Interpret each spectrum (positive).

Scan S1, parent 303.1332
{[200.097,14%]|[212.105,20%] C14H14NO+ (loss of C2H5NO3)|[213.066,12%] C12H9N2O2+ (loss of C4H10O2)|[214.114,15%]|[215.082,30%] C12H11N2O2+ (loss of C4H8O2)|[228.089,28%]|[229.098,27%] C13H13N2O2+ (loss of C3H6O2)|[229.134,35%] C14H17N2O+ (loss of C2H2O3)|[230.119,18%] C14H16NO2+ (loss of C2H3NO2)|[242.107,16%]|[243.112,63%] C14H15N2O2+ (loss of C2H4O2)|[257.128,93%] C15H17N2O2+ (loss of CH2O2)|[258.115,100%] C15H16NO3+ (loss of CH3NO)|[285.124,41%] C16H17N2O3+ (loss of H2O)}
Identity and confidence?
Ion formula C16H19N2O4+; adduct and structure open. Confidence 1.00. RT 203 s.

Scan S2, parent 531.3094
{[126.022,10%] C2H8NO3S+|[208.064,9%] C7H14NO4S+|[227.143,23%] C16H19O+|[253.157,18%]|[317.226,25%]|[335.236,100%]|[336.238,26%]|[353.247,37%]|[460.251,47%] C26H38NO4S+ (loss of H9NO3)|[461.254,14%]|[478.260,50%] C26H40NO5S+ (loss of 2 H2O + NH3)|[479.264,16%]|[496.271,28%] C26H42NO6S+ (loss of H2O + NH3)|[497.274,10%]}
Best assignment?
C26H47N2O7S+; most likely C26H43NO7S as [M+NH4]+. No structure assigned. Likely class: Steroids and steroid derivatives. Confidence 0.92. RT 227 s.
Candidates for C26H43NO7S [M+NH4]+, with the chance of each: 7-oxo-taurodeoxycholate, CC(CCC(=O)NCCS(=O)(=O)O)C1CCC2C3C(=O)CC4CC(O)CCC4(C)C3CC(O)C12C: 48%; none of these: 52%

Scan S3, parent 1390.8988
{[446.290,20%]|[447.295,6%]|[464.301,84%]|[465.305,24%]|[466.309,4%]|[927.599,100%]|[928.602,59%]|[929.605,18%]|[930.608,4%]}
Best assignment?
Unknown. RT 255 s.

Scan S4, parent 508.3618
{[145.100,28%] C11H13+|[159.117,33%] C12H15+|[173.131,19%] C13H17+|[185.133,18%] C14H17+|[199.146,22%] C15H19+|[213.162,34%] C16H21+|[227.177,20%] C17H23+|[241.194,31%] C18H25+|[251.179,21%] C19H23+|[253.194,48%] C19H25+|[255.209,22%] C19H27+|[379.297,70%] C27H39O+|[454.331,100%] C29H44NO3+ (loss of 3 H2O)|[455.333,29%]}
What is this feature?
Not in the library, but it fragments like glycocholic acid (CC(CCC(=O)NCC(=O)O)C1CCC2C3C(O)CC4CC(O)CCC4(C)C3CC(O)C12C) offset by +42.0470 = +C3H6. Likely C29H49NO6, observed as [M+H]+. The scaffold is a hypothesis. RT 318 s.

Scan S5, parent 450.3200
{[147.117,27%] C11H15+|[161.133,36%] C12H17+|[199.149,25%] C15H19+|[201.163,25%] C15H21+|[211.149,39%] C16H19+|[213.165,31%] C16H21+|[215.177,45%] C16H23+|[225.163,27%] C17H21+|[229.157,32%] C16H21O+|[321.254,56%]|[337.252,33%] C24H33O+|[339.266,69%] C24H35O+|[414.300,100%] C26H40NO3+ (loss of 2 H2O)|[415.299,28%]}
Which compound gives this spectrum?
Ion formula C26H44NO5+; adduct and structure open. Likely class: Steroids and steroid derivatives. Confidence 1.00. RT 318 s.

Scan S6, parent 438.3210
{[199.144,17%]|[209.132,25%] C16H17+|[211.150,17%] C16H19+|[225.163,22%] C17H21+|[227.142,43%] C16H19O+|[235.147,30%] C18H19+|[253.159,35%]|[259.171,18%]|[285.181,23%]|[317.222,33%]|[335.236,100%] C24H31O+|[353.245,52%] C24H33O2+ (loss of CH11NO3)|[367.262,75%] C25H35O2+ (loss of H9NO3)|[385.274,35%] C25H37O3+ (loss of 2 H2O + NH3)}
Annotation?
Ion formula C25H44NO5+; adduct and structure open. Likely class: Steroids and steroid derivatives. Confidence 0.99. RT 321 s.

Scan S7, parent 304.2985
{[212.237,100%] C14H30N+ (loss of C7H8)|[213.242,13%]|[304.298,57%] C21H38N+ precursor}
Which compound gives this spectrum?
[M]+ of C21H38N: Benzododecinium, CCCCCCCCCCCC[N+](C)(C)Cc1ccccc1, or an isomer much like it. Likely class: Benzene and substituted derivatives. Confidence 0.95. RT 339 s.
Candidates for C21H38N [M]+, with the chance of each: Benzododecinium, CCCCCCCCCCCC[N+](C)(C)Cc1ccccc1: 95%; none of these: 5%

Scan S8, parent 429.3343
{[107.086,72%] C8H11+|[133.104,55%]|[145.101,80%] C11H13+|[147.117,55%] C11H15+|[157.102,76%] C12H13+|[159.118,93%] C12H15+|[173.135,59%]|[185.132,95%] C14H17+|[199.147,98%] C15H19+|[211.145,64%]|[213.164,100%] C16H21+|[253.196,68%] C19H25+|[293.221,70%]|[411.330,74%]}
Best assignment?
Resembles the [M+H-2H2O]+ spectrum of Anhydroscymnol (CC(CCC1OCC1CO)C1CCC2C3C(O)CC4CC(O)CCC4(C)C3CC(O)C12C, m/z 415.3207); the precursor differs by +CH2. That gives C28H45O3+. The scaffold is a hypothesis. RT 358 s.

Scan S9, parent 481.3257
{[199.149,14%] C15H19+|[209.132,12%] C16H17+|[227.143,30%] C16H19O+|[253.157,15%] C18H21O+|[317.223,25%]|[335.236,100%] C24H31O+|[336.241,24%]|[337.250,15%]|[353.244,24%]|[410.269,31%] C26H36NO3+ (loss of H9NO3)|[412.283,22%]|[428.278,36%] C26H38NO4+ (loss of 2 H2O + NH3)|[429.284,13%]|[446.287,25%] C26H40NO5+ (loss of H2O + NH3)}
What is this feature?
C26H45N2O6+; most likely C26H41NO6 as [M+NH4]+. No structure assigned. Confidence 0.97. RT 373 s.
Candidates for C26H41NO6 [M+NH4]+, with the chance of each: 7-oxo-glycodeoxycholate, CC(CCC(=O)NCC(=O)O)C1CCC2C3C(=O)CC4CC(O)CCC4(C)C3CC(O)C12C: 19%; none of these: 81%

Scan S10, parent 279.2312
{[95.086,92%] C7H11+|[105.070,15%] C8H9+|[107.086,42%] C8H11+|[109.101,100%] C8H13+|[117.071,13%] C9H9+|[121.100,14%] C9H13+|[123.116,30%] C9H15+|[133.105,17%]|[135.117,24%] C10H15+|[147.114,15%]|[149.024,71%]|[149.135,14%]|[159.111,13%]|[173.136,13%]}
Identity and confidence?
Ion formula C18H31O2+; adduct and structure open. Confidence 0.99. RT 416 s.

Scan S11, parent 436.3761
{[109.100,7%] C8H13+|[145.101,12%] C11H13+|[147.118,9%] C11H15+|[159.116,11%] C12H15+|[201.164,8%] C15H21+|[213.160,11%]|[215.181,14%] C16H23+|[227.180,13%] C17H23+|[253.195,11%]|[255.212,13%]|[283.245,7%]|[365.318,100%] C27H41+ (loss of H9NO3)|[366.321,30%]|[383.325,11%]}
What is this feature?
Ion formula C27H50NO3+; adduct and structure open. Likely class: Steroids and steroid derivatives. Confidence 0.93. RT 424 s.
Candidates for C27H46O3 [M+NH4]+, with the chance of each: CC(C)=CCCC(C)C1CCC2C3C(O)CC4CC(O)CCC4(C)C3CC(O)C12C: 29%; 7alpha,25-dihydroxycholesterol, CC(CCCC(C)(C)O)C1CCC2C3C(O)C=C4CC(O)CCC4(C)C3CCC12C: 12%; none of these: 59%

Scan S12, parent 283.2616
{[95.085,60%] C7H11+|[97.064,39%] C6H9O+|[97.102,43%] C7H13+|[107.085,75%] C8H11+|[109.102,38%] C8H13+|[111.116,25%] C8H15+|[121.102,100%] C9H13+|[135.116,87%] C10H15+|[149.132,79%] C11H17+|[153.128,27%] C10H17O+|[163.150,26%]|[177.165,31%]|[191.177,24%]|[248.239,29%]}
Annotation?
C18H35O2+; most likely C18H34O2 as [M+H]+. No structure assigned. Confidence 0.91. RT 458 s.

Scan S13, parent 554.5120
{[226.252,44%] C15H32N+|[460.485,35%] C32H62N+ (loss of C2H6O4)|[461.486,11%]|[472.485,20%] C33H62N+ (loss of CH6O4)|[490.497,31%] C33H64NO+ (loss of CH2O2 + H2O)|[491.505,10%]|[506.492,79%] C33H64NO2+ (loss of CH4O2)|[507.493,28%]|[518.400,26%]|[518.491,44%] C34H64NO2+ (loss of 2 H2O)|[519.401,12%]|[519.492,16%]|[536.501,100%] C34H66NO3+ (loss of H2O)|[537.506,41%]}
What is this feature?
C34H68NO4+; most likely C34H67NO4 as [M+H]+. No structure assigned. Likely class: Sphingolipids. Confidence 0.99. RT 485 s.

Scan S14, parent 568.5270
{[240.269,42%] C16H34N+|[474.499,28%] C33H64N+ (loss of C2H6O4)|[475.476,18%]|[486.511,23%]|[504.485,25%]|[504.529,18%]|[508.271,26%]|[520.505,57%] C34H66NO2+ (loss of CH4O2)|[521.508,31%]|[532.507,38%] C35H66NO2+ (loss of 2 H2O)|[533.519,15%]|[550.519,100%] C35H68NO3+ (loss of H2O)|[551.527,36%]|[568.519,20%]}
Identity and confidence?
Ion formula probably C35H70NO4+. Confidence 0.80. RT 501 s.

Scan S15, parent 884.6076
{[146.981,1%]|[184.073,2%]|[269.229,1%]|[282.954,2%]|[283.020,11%]|[341.303,1%] C21H41O3+|[365.097,2%]|[421.226,1%]|[486.245,1%]|[508.240,2%]|[508.272,1%]|[510.272,1%]|[627.533,2%] C39H72NaO4+|[884.606,100%] C46H87NNaO13+ precursor}
Annotation?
Lipid Hex2Cer 34:1;O2 (C46H87NO13, [M+Na]+); chains and positions are not fixed. Another ion of the same compound would help confirm this. Confidence 0.91. RT 502 s.

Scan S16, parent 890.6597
{[184.074,5%] C12H10NO+|[252.266,8%]|[264.268,100%] C18H34N+|[265.271,27%]|[266.275,5%]|[282.280,17%] C18H36NO+|[284.295,4%] C18H38NO+|[447.337,7%]|[469.359,4%]|[508.264,8%]|[530.538,10%]|[548.539,27%] C36H70NO2+|[549.538,12%]|[872.649,5%] C48H90NO12+ (loss of H2O)}
Annotation?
C48H92NO13+; most likely C48H91NO13 as [M+H]+. No structure assigned. Likely class: Sphingolipids. Confidence 0.94. RT 534 s.

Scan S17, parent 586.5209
{[252.269,9%] C17H34N+|[254.288,4%]|[264.267,100%] C18H34N+|[265.274,19%]|[282.277,12%] C18H36NO+|[296.299,4%]|[584.409,4%]|[584.502,34%]|[584.583,5%]}
Best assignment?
C38H68NO3+; most likely C38H67NO3 as [M+H]+. No structure assigned. Likely class: Sphingolipids. Confidence 0.93. RT 544 s.

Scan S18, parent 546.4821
{[123.120,1%]|[135.000,1%]|[167.063,1%]|[190.114,1%]|[252.273,3%]|[264.266,12%]|[265.278,3%]|[282.278,3%] C18H36NO+|[521.206,1%]|[528.411,1%]|[543.532,1%]|[544.263,1%]|[544.541,7%]|[546.483,100%] C33H65NNaO3+ precursor}
Best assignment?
Lipid Cer 33:1;O2 (C33H65NO3, [M+Na]+); chains and positions are not fixed. Another ion of the same compound would help confirm this. Confidence 0.92. RT 549 s.

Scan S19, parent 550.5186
{[135.005,4%]|[149.134,3%]|[153.135,4%]|[238.252,12%] C16H32N+|[250.253,100%] C17H32N+|[251.253,11%]|[252.259,4%]|[264.269,10%] C18H34N+|[265.266,4%]|[268.259,9%]|[269.266,8%]|[547.470,5%]}
Which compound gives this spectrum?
C35H68NO3+; most likely C35H67NO3 as [M+H]+. No structure assigned. Likely class: Sphingolipids. Confidence 0.93. RT 557 s.

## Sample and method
Source given for the study: animalia
Mass spectrometer: maXis
Preparation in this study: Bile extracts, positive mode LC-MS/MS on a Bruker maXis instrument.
Method: positive mode LC-MS/MS, maXis
Material: bile
Data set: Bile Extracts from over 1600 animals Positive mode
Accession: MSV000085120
